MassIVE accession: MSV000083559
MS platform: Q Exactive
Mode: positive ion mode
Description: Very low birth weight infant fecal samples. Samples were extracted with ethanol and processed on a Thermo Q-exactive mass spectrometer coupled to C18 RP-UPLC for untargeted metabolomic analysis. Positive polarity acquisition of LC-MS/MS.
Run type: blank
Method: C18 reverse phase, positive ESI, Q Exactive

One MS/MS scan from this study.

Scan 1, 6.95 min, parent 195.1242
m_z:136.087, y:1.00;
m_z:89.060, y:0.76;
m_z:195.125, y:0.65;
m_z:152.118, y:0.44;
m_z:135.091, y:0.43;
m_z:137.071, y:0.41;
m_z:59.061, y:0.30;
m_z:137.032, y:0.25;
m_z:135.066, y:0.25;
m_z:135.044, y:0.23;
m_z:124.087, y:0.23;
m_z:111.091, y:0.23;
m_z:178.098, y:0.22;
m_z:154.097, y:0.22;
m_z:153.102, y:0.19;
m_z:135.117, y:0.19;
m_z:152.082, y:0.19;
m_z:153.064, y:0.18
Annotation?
Composition C9H15N4O+; not identified further. Another ion of the same compound would help confirm this. Estimated probability 0.95.
Fragment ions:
  195.125 C9H15N4O+ (precursor)
  178.098 C9H12N3O+ (NH3 lost)
  154.097 C7H12N3O+ (C2H3N lost)
  153.102 C8H13N2O+ (CH2N2 lost)
  152.118 C8H14N3+ (HNCO lost)
  152.082 C7H10N3O+ (C2H5N lost)
  137.071 C7H9N2O+ (C2H6N2 lost)
  136.087 C7H10N3+ (C2H5NO lost)
  135.091 C8H11N2+ (CH4N2O lost)
  135.066 C6H7N4+ (C3H8O lost)
  124.087 C6H10N3+ (C3H5NO lost)
  111.091 C6H11N2+ (C3H4N2O lost)
  59.061 C2H7N2+
